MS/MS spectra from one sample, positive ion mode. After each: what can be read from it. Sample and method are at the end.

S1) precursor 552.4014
184.0729 100 C5H15NO4P+
552.4012 54 precursor
104.1067 46 C5H14NO+
86.0960 15 C5H12N+
124.9993 9 C2H6O4P+
211.1472 4
550.2518 3
166.0622 3
119.0857 2
369.3394 2
237.1642 2
145.1005 2
157.1007 2
105.1100 2
Result: Fragments are those of a lysophosphatidylcholine. Mass fits LPC 20:0, C28H58NO7P, as [M+H]+. Elutes at 15.5 min.

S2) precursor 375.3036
375.3039 100 precursor
250.1707 25 C19H22+•
235.1476 23 C18H19+
157.1008 12 C12H13+
223.1477 11 C17H19+
209.1321 11 C16H17+
69.0695 10 C5H9+
195.1157 9 C15H15+
197.1317 6 C15H17+
83.0852 5 C6H11+
211.1472 5 C16H19+
183.1155 5 C14H15+
95.0849 4 C7H11+
109.1005 4 C8H13+
Result: Ion formula probably C28H39+. Elutes at 15.6 min.

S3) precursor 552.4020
184.0729 100 C5H15NO4P+
552.4009 53 precursor
104.1065 46 C5H14NO+
86.0960 13 C5H12N+
124.9993 8 C2H6O4P+
550.2520 5
105.1097 3
369.3370 3
166.0625 3
211.1479 2
157.1007 1
171.1162 1
121.0644 1
196.1244 1
Result: lysophosphatidylcholine; LPC 20:0; C28H58NO7P; [M+H]+. Elutes at 15.6 min.

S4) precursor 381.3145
363.3041 100 C27H39+
157.1007 34 C12H13+
381.3144 21 precursor
209.1325 20 C16H17+
195.1167 18 C15H15+
250.1722 12
223.1476 12 C17H19+
183.1161 11 C14H15+
175.1119 7 C12H15O+
159.1161 7 C12H15+
95.0849 7 C7H11+
81.0694 4 C6H9+
Result: Composition C27H41O+; not identified further. Elutes at 15.6 min.

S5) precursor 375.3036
375.3037 100 precursor
249.1632 26 C19H21+
235.1470 22 C18H19+
157.1003 14 C12H13+
209.1320 12 C16H17+
69.0689 11 C5H9+
223.1466 10 C17H19+
195.1159 10 C15H15+
197.1318 7 C15H17+
83.0849 7 C6H11+
211.1477 5 C16H19+
183.1162 5 C14H15+
109.1006 3 C8H13+
Result: Composition C28H39+; not identified further. Elutes at 15.6 min.

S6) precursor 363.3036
363.3032 100 precursor
157.1003 21 C12H13+
195.1157 17 C15H15+
250.1704 15 C19H22+•
209.1312 14 C16H17+
223.1474 13 C17H19+
183.1156 9 C14H15+
197.1318 8 C15H17+
83.0843 3
Result: Composition C27H39+; not identified further. Elutes at 15.6 min.

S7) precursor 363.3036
363.3034 100 precursor
157.1008 22 C12H13+
250.1713 20 C19H22+•
195.1160 18 C15H15+
209.1317 16 C16H17+
235.1483 11 C18H19+
197.1317 8 C15H17+
83.0841 3
Result: Composition C27H39+; not identified further. Elutes at 15.6 min.

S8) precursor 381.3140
363.3031 100 C27H39+
157.1001 31 C12H13+
381.3140 22 precursor
209.1321 19 C16H17+
195.1156 16 C15H15+
250.1704 14 C19H22+•
223.1469 12 C17H19+
379.3345 10
197.1323 9 C15H17+
95.0846 6 C7H11+
171.1165 6 C13H15+
159.1158 6 C12H15+
Result: Composition C27H41O+; not identified further. Elutes at 15.6 min.

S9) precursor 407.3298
389.3185 100 C29H41+
157.1004 43 C12H13+
223.1478 31 C17H19+
195.1165 29 C15H15+
209.1318 27 C16H17+
211.1469 18 C16H19+
250.1699 17
407.3293 16 precursor
197.1319 15 C15H17+
235.1474 15 C18H19+
175.1105 14 C12H15O+
109.1007 14 C8H13+
183.1158 14 C14H15+
95.0850 13 C7H11+
Result: Ion formula probably C29H43O+. Elutes at 15.6 min.

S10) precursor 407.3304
389.3192 100 C29H41+
157.1008 31 C12H13+
195.1163 25 C15H15+
209.1322 23 C16H17+
223.1478 23 C17H19+
211.1477 13 C16H19+
407.3311 12 precursor
250.1707 12 C19H22+•
235.1486 12
183.1162 12 C14H15+
221.1317 11 C17H17+
109.1007 10 C8H13+
197.1325 10 C15H17+
175.1115 10 C12H15O+
Result: Ion formula probably C29H43O+. Likely class: Steroids and steroid derivatives. Elutes at 15.6 min.

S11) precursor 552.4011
184.0730 100 C5H15NO4P+
104.1065 45 C5H14NO+
552.4014 37 precursor
86.0958 15 C5H12N+
124.9993 12 C2H6O4P+
550.2523 5
166.0625 4 C5H13NO3P+
105.1096 2
258.1096 2
369.3380 2
211.1475 2
196.1232 1
157.1010 1
121.0643 1
Result: LPC 20:0, C28H58NO7P, [M+H]+; lysophosphatidylcholine by its class-specific fragments. Elutes at 15.7 min.

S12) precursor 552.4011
184.0730 100 C5H15NO4P+
104.1064 49 C5H14NO+
552.4011 38 precursor
86.0959 15 C5H12N+
124.9995 11 C2H6O4P+
550.2531 5
166.0629 3
105.1101 2
369.3381 2
258.1087 2
121.0642 1
Result: Lipid: LPC 20:0 (C28H58NO7P, [M+H]+). Elutes at 15.8 min.

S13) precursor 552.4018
184.0726 100 C5H15NO4P+
104.1063 50 C5H14NO+
552.4008 44 precursor
86.0957 14 C5H12N+
124.9991 10 C2H6O4P+
166.0620 4 C5H13NO3P+
550.2517 4
105.1100 2
270.2798 2
369.3363 2
211.1462 1
Result: Lipid: LPC 20:0 (C28H58NO7P, [M+H]+). The spectrum gives chain length, not branching or attachment site. Elutes at 15.8 min.

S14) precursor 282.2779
282.2782 100 precursor
265.2520 16 C18H33O+
83.0852 14 C6H11+
97.1009 14 C7H13+
93.0692 10 C7H9+
69.0695 7 C5H9+
111.1165 7 C8H15+
121.1009 6 C9H13+
135.1155 6 C10H15+
149.1320 5 C11H17+
Result: Composition C18H36NO+; not identified further. Elutes at 15.8 min.

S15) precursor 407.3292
389.3191 100 C29H41+
157.1002 20 C12H13+
250.1705 20 C19H22+•
407.3298 16 precursor
223.1474 16 C17H19+
209.1320 15 C16H17+
195.1163 15 C15H15+
235.1474 12 C18H19+
183.1162 10 C14H15+
109.1003 7 C8H13+
197.1320 7 C15H17+
95.0848 7 C7H11+
211.1474 7 C16H19+
175.1112 6 C12H15O+
Result: Ion formula probably C29H43O+. Elutes at 15.9 min.

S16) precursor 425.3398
85.0277 100 C4H5O2+
407.3302 80 C29H43O+
157.1006 34 C12H13+
389.3206 30
147.1164 23 C11H15+
95.0851 22 C7H11+
105.0697 22 C8H9+
109.1002 20 C8H13+
145.1002 20 C11H13+
121.1007 19 C9H13+
185.1315 19 C14H17+
133.1004 18 C10H13+
159.1157 17 C12H15+
175.1110 16 C12H15O+
Result: Composition C29H45O2+; not identified further. Likely class: Steroids and steroid derivatives. Elutes at 15.9 min.

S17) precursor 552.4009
184.0728 100 C5H15NO4P+
552.4001 57 precursor
104.1063 49 C5H14NO+
86.0960 13 C5H12N+
124.9991 10 C2H6O4P+
211.1479 5 C16H19+
166.0617 3
369.3336 2
Result: lysophosphatidylcholine; LPC 20:0; C28H58NO7P; [M+H]+. Elutes at 15.9 min.

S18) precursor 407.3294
389.3193 100 C29H41+
250.1706 20 C19H22+•
407.3300 17 precursor
157.1006 16 C12H13+
209.1320 16 C16H17+
195.1163 13 C15H15+
223.1476 13 C17H19+
235.1476 12 C18H19+
183.1163 10 C14H15+
197.1319 8 C15H17+
211.1477 8 C16H19+
95.0851 7 C7H11+
109.1004 6 C8H13+
221.1314 6 C17H17+
Result: Ion formula probably C29H43O+. Likely class: Steroids and steroid derivatives. Elutes at 15.9 min.

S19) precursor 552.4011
184.0730 100 C5H15NO4P+
552.4009 50 precursor
104.1064 47 C5H14NO+
86.0958 15 C5H12N+
124.9993 10 C2H6O4P+
211.1476 5 C16H19+
119.0844 3
157.1001 3
93.0696 2
Result: LPC 20:0, C28H58NO7P, [M+H]+; lysophosphatidylcholine by its class-specific fragments. Elutes at 15.9 min.

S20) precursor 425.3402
85.0277 100 C4H5O2+
407.3300 58 C29H43O+
157.1011 28 C12H13+
95.0849 23 C7H11+
389.3198 21 C29H41+
159.1164 20 C12H15+
145.1010 18 C11H13+
105.0692 18 C8H9+
147.1164 17 C11H15+
133.1003 17 C10H13+
109.1006 16 C8H13+
119.0844 15 C9H11+
81.0692 15 C6H9+
197.1317 14 C15H17+
Result: Composition C29H45O2+; not identified further. Likely class: Steroids and steroid derivatives. Elutes at 15.9 min.

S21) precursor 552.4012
184.0728 100 C5H15NO4P+
552.4007 53 precursor
104.1064 45 C5H14NO+
86.0958 11 C5H12N+
124.9988 11 C2H6O4P+
211.1467 7 C16H19+
166.0618 4 C5H13NO3P+
119.0841 4
196.1243 4
Result: [M+H]+ of LPC 20:0, C28H58NO7P (rule-based lipid annotation). Elutes at 15.9 min.

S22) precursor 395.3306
377.3195 100 C28H41+
157.1007 39 C12H13+
362.3166 33
195.1164 24 C15H15+
209.1321 23 C16H17+
223.1478 18 C17H19+
250.1712 14 C19H22+•
173.0955 14 C12H13O+
211.1481 13 C16H19+
95.0851 13 C7H11+
183.1168 12 C14H15+
235.1475 11
375.3040 11
114.0658 11
Result: Composition C28H43O+; not identified further. Elutes at 16.0 min.

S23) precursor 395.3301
377.3192 100 C28H41+
157.1004 38 C12H13+
209.1313 26 C16H17+
362.3148 25
195.1163 23 C15H15+
223.1476 18 C17H19+
250.1714 16 C19H22+•
173.0961 13 C12H13O+
211.1468 13 C16H19+
197.1322 12 C15H17+
183.1163 10 C14H15+
235.1476 10
114.0661 10
191.1067 10
Result: Composition C28H43O+; not identified further. Elutes at 16.0 min.

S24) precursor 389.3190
389.3193 100 precursor
250.1703 21 C19H22+•
157.1005 16 C12H13+
235.1478 11 C18H19+
209.1315 11 C16H17+
195.1158 10 C15H15+
223.1484 8 C17H19+
197.1315 6 C15H17+
95.0846 6 C7H11+
109.1002 5 C8H13+
81.0690 4 C6H9+
Result: Ion formula probably C29H41+. May be an in-source fragment. Elutes at 16.1 min.

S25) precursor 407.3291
389.3192 100 C29H41+
250.1710 28 C19H22+•
407.3300 22 precursor
157.1007 20 C12H13+
209.1326 17 C16H17+
223.1472 14 C17H19+
235.1479 14 C18H19+
83.0845 14 C6H11+
195.1162 13 C15H15+
197.1317 12 C15H17+
183.1158 12 C14H15+
211.1465 8
109.1001 8 C8H13+
95.0853 7 C7H11+
Result: Ion formula probably C29H43O+. Elutes at 16.1 min.

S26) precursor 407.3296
389.3194 100 C29H41+
83.0850 20 C6H11+
157.1013 18 C12H13+
250.1701 18 C19H22+•
209.1319 16 C16H17+
195.1165 15 C15H15+
223.1473 13 C17H19+
197.1328 10 C15H17+
109.1003 7 C8H13+
123.1167 5 C9H15+
Result: Ion formula probably C29H43O+. Elutes at 16.1 min.

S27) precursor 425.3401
85.0279 100 C4H5O2+
425.3414 41 precursor
407.3309 22 C29H43O+
95.0846 14 C7H11+
157.1006 13 C12H13+
109.1011 11 C8H13+
145.1014 10 C11H13+
105.0697 9 C8H9+
133.1013 9 C10H13+
199.1474 7 C15H19+
121.1012 7 C9H13+
175.1118 7 C12H15O+
269.1913 7
185.1315 6 C14H17+
Result: Composition C29H45O2+; not identified further. Elutes at 16.1 min.

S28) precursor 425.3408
85.0278 100 C4H5O2+
425.3415 46 precursor
407.3306 33 C29H43O+
157.1008 12 C12H13+
109.1005 11 C8H13+
95.0851 10 C7H11+
145.1006 10 C11H13+
269.1904 9
131.0847 9 C10H11+
105.0700 8 C8H9+
389.3205 7 C29H41+
121.1004 6 C9H13+
171.1174 6 C13H15+
251.1784 6 C19H23+
Result: Composition C29H45O2+; not identified further. Elutes at 16.2 min.

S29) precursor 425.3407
85.0278 100 C4H5O2+
425.3420 48 precursor
407.3289 23 C29H43O+
95.0850 14 C7H11+
109.1008 12 C8H13+
133.1003 11 C10H13+
157.1014 10 C12H13+
145.1014 9 C11H13+
171.1158 7 C13H15+
119.0854 7 C9H11+
251.1787 7 C19H23+
209.1342 6
183.1167 5 C14H15+
197.1323 5 C15H17+
Result: Composition C29H45O2+; not identified further. Elutes at 16.2 min.

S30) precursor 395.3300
377.3197 100 C28H41+
157.1006 32 C12H13+
250.1714 26 C19H22+•
209.1315 22 C16H17+
195.1163 22 C15H15+
362.3161 22
223.1480 19 C17H19+
183.1161 14 C14H15+
211.1468 12 C16H19+
235.1478 11
197.1321 11 C15H17+
95.0849 10 C7H11+
173.0953 10 C12H13O+
81.0691 7 C6H9+
Result: Composition C28H43O+; not identified further. Elutes at 16.2 min.

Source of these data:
Organism or sample type: Orbicella faveolata
MS platform: impact II
Study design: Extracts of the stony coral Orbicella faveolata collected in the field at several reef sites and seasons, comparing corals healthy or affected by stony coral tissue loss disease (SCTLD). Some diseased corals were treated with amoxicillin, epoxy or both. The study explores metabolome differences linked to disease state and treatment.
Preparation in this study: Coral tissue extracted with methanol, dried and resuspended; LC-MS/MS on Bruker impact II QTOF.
Health: healthy (SCTLD absent)
Material: coral tissue extract
Treatment: epoxy
Time: Fall
Setting: ECA
Project: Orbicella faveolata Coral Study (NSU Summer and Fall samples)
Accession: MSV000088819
